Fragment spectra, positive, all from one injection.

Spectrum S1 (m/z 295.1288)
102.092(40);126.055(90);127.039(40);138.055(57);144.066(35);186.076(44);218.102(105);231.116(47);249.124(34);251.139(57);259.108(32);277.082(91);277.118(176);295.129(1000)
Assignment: Fragments: 277.118 C14H17N2O4+, 218.102 C9H16NO5+. Composition C14H19N2O5+; not identified further. RT = 63 s

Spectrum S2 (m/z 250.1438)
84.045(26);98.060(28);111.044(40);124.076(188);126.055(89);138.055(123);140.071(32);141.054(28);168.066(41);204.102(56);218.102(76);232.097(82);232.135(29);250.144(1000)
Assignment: Composition C14H20NO3+; not identified further. RT = 75 s

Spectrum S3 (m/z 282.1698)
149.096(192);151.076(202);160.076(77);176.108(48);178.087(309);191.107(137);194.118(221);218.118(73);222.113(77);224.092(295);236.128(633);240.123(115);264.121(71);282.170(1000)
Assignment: Composition C15H24NO4+; not identified further. RT = 64 s

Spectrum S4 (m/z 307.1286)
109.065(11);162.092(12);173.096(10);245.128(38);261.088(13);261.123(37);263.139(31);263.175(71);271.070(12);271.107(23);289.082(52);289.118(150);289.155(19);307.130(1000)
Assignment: Composition C15H19N2O5+; not identified further. RT = 76 s

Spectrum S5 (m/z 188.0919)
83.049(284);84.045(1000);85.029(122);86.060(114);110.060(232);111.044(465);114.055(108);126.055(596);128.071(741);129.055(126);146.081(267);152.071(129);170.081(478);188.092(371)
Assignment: Assigned ions: 170.081 C8H12NO3+, 128.071 C6H10NO2+, 126.055 C6H8NO2+, 111.044 C6H7O2+, 84.045 C4H6NO+, 83.049 C5H7O+. Composition C8H14NO4+; not identified further. Likely class: Organooxygen compounds. May be an in-source fragment. RT = 68 s

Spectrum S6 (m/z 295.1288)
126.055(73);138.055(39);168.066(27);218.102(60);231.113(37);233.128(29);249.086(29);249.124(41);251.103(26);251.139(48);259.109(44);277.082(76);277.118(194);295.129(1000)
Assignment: Composition C14H19N2O5+; not identified further. RT = 75 s

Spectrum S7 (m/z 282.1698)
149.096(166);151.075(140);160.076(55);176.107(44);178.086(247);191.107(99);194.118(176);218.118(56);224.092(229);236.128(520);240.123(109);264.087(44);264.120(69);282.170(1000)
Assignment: Composition C15H24NO4+; not identified further. RT = 70 s

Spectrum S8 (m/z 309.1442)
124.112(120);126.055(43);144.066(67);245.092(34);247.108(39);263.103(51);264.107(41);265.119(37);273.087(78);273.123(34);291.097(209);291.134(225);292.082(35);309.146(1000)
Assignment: Composition C15H21N2O5+; not identified further. May be an in-source fragment. RT = 78 s

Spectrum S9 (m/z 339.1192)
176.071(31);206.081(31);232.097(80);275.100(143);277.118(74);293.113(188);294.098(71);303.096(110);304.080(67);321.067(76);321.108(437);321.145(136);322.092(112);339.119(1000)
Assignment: C15H19N2O7+; most likely C15H18N2O7 as [M+H]+. No structure assigned. RT = 81 s

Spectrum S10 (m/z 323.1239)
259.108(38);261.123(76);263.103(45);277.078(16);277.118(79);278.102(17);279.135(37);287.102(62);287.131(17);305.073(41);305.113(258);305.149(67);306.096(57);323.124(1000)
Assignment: Assigned ions: 305.113 C15H17N2O5+, 277.118 C14H17N2O4+. Composition C15H19N2O6+; not identified further. RT = 79 s

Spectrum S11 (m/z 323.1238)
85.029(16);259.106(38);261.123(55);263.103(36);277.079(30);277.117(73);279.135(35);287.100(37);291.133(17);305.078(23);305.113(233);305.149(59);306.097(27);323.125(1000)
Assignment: Composition C15H19N2O6+; not identified further. RT = 67 s

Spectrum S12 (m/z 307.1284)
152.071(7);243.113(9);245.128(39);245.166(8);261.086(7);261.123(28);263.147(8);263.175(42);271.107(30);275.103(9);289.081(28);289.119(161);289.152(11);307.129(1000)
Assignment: Composition C15H19N2O5+; not identified further. RT = 83 s

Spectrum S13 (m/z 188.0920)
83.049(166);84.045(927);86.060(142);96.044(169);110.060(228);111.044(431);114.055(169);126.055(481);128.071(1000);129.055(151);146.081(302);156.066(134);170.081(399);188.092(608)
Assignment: Composition C8H14NO4+; not identified further. Likely class: Organooxygen compounds. May be an in-source fragment. RT = 74 s

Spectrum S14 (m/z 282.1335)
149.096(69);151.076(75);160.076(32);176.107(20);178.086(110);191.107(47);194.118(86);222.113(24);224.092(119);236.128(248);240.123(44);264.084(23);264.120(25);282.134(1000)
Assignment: Fragment formulas: 236.128 C13H18NO3+, 224.092 C11H14NO4+, 178.086 C10H12NO2+. C14H20NO5+; most likely C14H19NO5 as [M+H]+. No structure assigned. Likely class: Carboxylic acids and derivatives. RT = 66 s.
Chance of each structure for C14H19NO5 [M+H]+: CC(=O)C=CC=C(C)C1CNC(C(=O)O)C1CC(=O)O (in silico), p=22% | none of these, p=78%

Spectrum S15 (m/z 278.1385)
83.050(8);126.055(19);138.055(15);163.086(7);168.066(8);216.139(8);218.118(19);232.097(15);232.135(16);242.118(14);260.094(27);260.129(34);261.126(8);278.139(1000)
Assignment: Composition C15H20NO4+; not identified further. RT = 67 s

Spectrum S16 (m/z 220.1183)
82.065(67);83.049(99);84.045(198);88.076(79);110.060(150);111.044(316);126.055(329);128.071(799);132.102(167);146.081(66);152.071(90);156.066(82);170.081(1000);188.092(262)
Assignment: C9H18NO5+; most likely C9H17NO5 as [M+H]+. No structure assigned. Likely class: Organooxygen compounds. RT = 82 s

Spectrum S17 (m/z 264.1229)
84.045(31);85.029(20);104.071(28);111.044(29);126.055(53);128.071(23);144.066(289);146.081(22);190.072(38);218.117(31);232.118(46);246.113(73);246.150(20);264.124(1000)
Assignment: Composition C14H18NO4+; not identified further. RT = 80 s

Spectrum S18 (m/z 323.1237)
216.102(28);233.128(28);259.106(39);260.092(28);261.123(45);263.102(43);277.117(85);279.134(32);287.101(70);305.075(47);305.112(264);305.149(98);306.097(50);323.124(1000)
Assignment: Composition C15H19N2O6+; not identified further. RT = 85 s

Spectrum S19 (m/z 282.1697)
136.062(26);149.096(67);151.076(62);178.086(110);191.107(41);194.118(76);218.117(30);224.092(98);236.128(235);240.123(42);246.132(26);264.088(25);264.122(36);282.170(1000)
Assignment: Composition C15H24NO4+; not identified further. RT = 76 s

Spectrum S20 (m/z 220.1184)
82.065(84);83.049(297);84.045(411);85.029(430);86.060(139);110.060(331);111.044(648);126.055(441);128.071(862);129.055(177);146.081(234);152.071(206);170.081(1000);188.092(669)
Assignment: Fragment formulas: 188.092 C8H14NO4+, 170.081 C8H12NO3+, 128.071 C6H10NO2+, 126.055 C6H8NO2+, 111.044 C6H7O2+, 85.029 C4H5O2+. C9H18NO5+; most likely C9H17NO5 as [M+H]+. No structure assigned. Likely class: Organooxygen compounds. RT = 65 s

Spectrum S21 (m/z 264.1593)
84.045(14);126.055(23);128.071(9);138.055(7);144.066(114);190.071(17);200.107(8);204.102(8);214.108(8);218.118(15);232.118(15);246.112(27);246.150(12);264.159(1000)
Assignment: Peaks explained: 218.118 C13H16NO2+, 144.066 C6H10NO3+, 126.055 C6H8NO2+, 84.045 C4H6NO+. Tentative composition C15H22NO3+. RT = 84 s

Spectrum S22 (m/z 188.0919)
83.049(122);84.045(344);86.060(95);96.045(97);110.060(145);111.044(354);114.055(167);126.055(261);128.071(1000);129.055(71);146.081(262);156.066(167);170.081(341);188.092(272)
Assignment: Composition C8H14NO4+; not identified further. May be an in-source fragment. RT = 80 s

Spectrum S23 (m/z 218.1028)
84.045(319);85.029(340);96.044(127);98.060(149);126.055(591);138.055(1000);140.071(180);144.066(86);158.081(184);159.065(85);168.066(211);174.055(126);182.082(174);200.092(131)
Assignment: Fragment formulas: 138.055 C7H8NO2+, 126.055 C6H8NO2+, 85.029 C4H5O2+, 84.045 C4H6NO+. Composition C9H16NO5+; not identified further. RT = 67 s

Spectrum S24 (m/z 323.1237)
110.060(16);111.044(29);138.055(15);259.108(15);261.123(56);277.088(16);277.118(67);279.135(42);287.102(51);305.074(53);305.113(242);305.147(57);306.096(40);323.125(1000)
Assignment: Composition C15H19N2O6+; not identified further. RT = 73 s

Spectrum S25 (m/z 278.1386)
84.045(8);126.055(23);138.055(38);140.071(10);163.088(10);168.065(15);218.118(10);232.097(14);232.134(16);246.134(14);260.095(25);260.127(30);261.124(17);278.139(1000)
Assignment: Assigned ions: 232.134 C14H18NO2+, 138.055 C7H8NO2+, 126.055 C6H8NO2+. Composition C15H20NO4+; not identified further. RT = 61 s

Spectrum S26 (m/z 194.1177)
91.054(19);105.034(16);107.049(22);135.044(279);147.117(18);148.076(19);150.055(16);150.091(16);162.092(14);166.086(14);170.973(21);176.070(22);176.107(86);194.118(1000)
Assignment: Composition C11H16NO2+; not identified further. RT = 83 s

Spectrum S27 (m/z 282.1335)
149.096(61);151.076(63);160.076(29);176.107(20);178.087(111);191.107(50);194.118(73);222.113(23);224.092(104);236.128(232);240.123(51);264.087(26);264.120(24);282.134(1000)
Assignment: C14H20NO5+; most likely C14H19NO5 as [M+H]+. No structure assigned. Likely class: Carboxylic acids and derivatives. RT = 72 s.
Chance of each structure for C14H19NO5 [M+H]+: CC(=O)C=CC=C(C)C1CNC(C(=O)O)C1CC(=O)O (in silico), p=22% | none of these, p=78%

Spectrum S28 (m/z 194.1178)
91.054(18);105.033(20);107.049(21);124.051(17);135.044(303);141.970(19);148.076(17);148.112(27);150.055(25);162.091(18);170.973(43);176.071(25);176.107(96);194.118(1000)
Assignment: Composition C11H16NO2+; not identified further. RT = 77 s

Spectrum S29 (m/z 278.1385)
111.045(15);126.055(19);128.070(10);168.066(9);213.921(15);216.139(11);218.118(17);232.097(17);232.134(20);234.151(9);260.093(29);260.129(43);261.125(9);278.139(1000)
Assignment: Fragments: 260.129 C15H18NO3+, 232.134 C14H18NO2+, 232.097 C13H14NO3+, 218.118 C13H16NO2+, 126.055 C6H8NO2+, 111.045 C6H7O2+. Composition C15H20NO4+; not identified further. RT = 73 s

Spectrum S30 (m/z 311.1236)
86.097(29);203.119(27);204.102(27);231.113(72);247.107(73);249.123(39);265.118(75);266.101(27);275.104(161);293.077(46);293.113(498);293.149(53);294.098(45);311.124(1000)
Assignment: Main product ions: 294.098 C14H16NO6+, 293.113 C14H17N2O5+, 275.104 C14H15N2O4+, 265.118 C13H17N2O4+, 247.107 C13H15N2O3+, 231.113 C13H15N2O2+. C14H19N2O6+; most likely C14H18N2O6 as [M+H]+. No structure assigned. RT = 72 s

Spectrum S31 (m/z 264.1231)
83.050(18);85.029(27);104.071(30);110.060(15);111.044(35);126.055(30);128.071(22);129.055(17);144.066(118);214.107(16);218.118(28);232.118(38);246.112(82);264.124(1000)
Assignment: Composition C14H18NO4+; not identified further. RT = 74 s

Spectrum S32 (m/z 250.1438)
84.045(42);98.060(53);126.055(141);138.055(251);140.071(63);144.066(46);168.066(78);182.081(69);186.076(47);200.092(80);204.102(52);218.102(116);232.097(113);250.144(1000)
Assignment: Composition C14H20NO3+; not identified further. RT = 64 s

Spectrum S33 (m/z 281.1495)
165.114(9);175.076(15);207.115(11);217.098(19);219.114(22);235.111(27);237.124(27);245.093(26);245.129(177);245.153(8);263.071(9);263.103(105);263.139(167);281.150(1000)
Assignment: Composition C14H21N2O4+; not identified further. RT = 70 s.
Chance of each structure for C14H20N2O4 [M+H]+: NCCCC(NC(Cc1ccccc1)C(=O)O)C(=O)O, p=15% | 2,5-bis(propylamino)terephthalic acid, CCCNc1cc(C(=O)O)c(NCCC)cc1C(=O)O, p=9% | none of these, p=76%

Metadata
Source given for the study: environmental samples
Acquired on: Q-Exactive
Preparation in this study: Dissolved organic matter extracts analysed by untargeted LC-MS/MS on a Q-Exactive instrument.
Study design: Non-targeted LC-MS/MS of dissolved organic matter extracts from seawater at a pier. Runs appear to cover different sample volumes or extraction amounts (100, 500, 1000, 1L1g) with five replicates each plus blanks.
Method: Q-Exactive LC-MS/MS
Material: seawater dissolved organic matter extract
Dataset: DOM Scripps Pier - 02162016
MassIVE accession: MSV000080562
